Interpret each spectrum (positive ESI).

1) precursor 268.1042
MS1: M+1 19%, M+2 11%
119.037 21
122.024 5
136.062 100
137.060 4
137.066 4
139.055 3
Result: Ion C10H14N5O4+, likely [M+H]+ of C10H13N5O4; structure open. Class: Purine nucleosides. RT 1.3 min. Collision energy 15.
Assigned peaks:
  122.024: C6H4NO2+
  136.062: C5H6N5+
Possible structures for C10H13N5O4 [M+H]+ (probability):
  Adenosine, Nc1ncnc2c1ncn2C1OC(CO)C(O)C1O (30%)
  Nc1ncnc2c1ncn2C(CO)OC(C=O)CO (5%)
  4-(6-aminopurin-9-yl)-2-(hydroxymethyl)oxolane-3,4-diol, Nc1ncnc2c1ncn2C1(O)COC(CO)C1O (5%)
  2-(hydroxymethyl)-5-(2-imino-1H-purin-9-yl)oxolane-3,4-diol, N=c1nc2c(c[nH]1)ncn2C1OC(CO)C(O)C1O (3%)
  other (57%)

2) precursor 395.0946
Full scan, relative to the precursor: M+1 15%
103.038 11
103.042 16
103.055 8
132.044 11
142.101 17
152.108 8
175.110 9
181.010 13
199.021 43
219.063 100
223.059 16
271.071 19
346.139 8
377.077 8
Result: The ion is C16H20NaO10+. Class: Organooxygen compounds. RT 2.3 min. Collision energy 15.
Assigned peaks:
  103.038: C4H7O3+
  103.055: C8H7+
  175.110: C10H16NaO+
  181.010: C6H6NaO5+
  199.021: C6H8NaO6+
  219.063: C10H12NaO4+

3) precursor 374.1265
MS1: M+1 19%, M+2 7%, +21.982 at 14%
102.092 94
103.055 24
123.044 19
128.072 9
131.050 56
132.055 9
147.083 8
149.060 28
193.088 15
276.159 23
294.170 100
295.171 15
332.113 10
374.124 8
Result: Ion C16H24NO7S+, likely [M+H]+ of C16H23NO7S; structure open. RT 2.8 min. Collision energy 15.
Assigned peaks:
  102.092: C5H12NO+
  103.055: C8H7+
  123.044: C7H7O2+
  128.072: C6H10NO2+
  131.050: C9H7O+
  147.083: C7H15OS+
  149.060: C9H9O2+
  193.088: C8H17O3S+
  276.159: C16H22NO3+ loss of H2O4S
  294.170: C16H24NO4+ loss of SO3
  374.124: C16H24NO7S+ precursor
Possible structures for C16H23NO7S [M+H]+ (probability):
  O=C(CCCCc1ccc(O)c(OS(=O)(=O)O)c1)N1CCC(O)CC1 (31%)
  other (69%)

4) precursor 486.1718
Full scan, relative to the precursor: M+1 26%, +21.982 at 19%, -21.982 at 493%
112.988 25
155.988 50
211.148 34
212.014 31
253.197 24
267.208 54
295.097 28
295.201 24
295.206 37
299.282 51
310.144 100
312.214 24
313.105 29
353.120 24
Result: Ion C23H29NNaO9+, likely [M+Na]+ of C23H29NO9; structure open. Class: Organooxygen compounds. This ion alone may not settle the call. RT 6.3 min. Collision energy 15.
Assigned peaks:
  112.988: C4HO4+
  253.197: C19H25+
  295.097: C18H15O4+
  295.206: C21H27O+
  353.120: C15H22NaO8+

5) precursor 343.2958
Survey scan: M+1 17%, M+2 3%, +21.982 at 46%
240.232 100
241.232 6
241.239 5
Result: The ion is C19H39N2O3+. Class: Carboxylic acids and derivatives. RT 7.4 min. Collision energy 15.
Assigned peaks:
  240.232: C15H30NO+

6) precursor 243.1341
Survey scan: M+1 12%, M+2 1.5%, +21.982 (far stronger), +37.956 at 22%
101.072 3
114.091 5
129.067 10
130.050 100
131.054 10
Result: Ion C11H19N2O4+, likely [M+H]+ of C11H18N2O4; structure open. Class: Carboxylic acids and derivatives. RT 2.4 min. Collision energy 15.
Assigned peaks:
  114.091: C6H12NO+
  129.067: C5H9N2O2+
  130.050: C5H8NO3+
Possible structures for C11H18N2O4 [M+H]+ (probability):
  C=CCCCC(=O)NC(CCC(N)=O)C(=O)O (in silico) (12%)
  other (88%)

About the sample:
Mass spectrometer: Waters SYNAPT G2-S
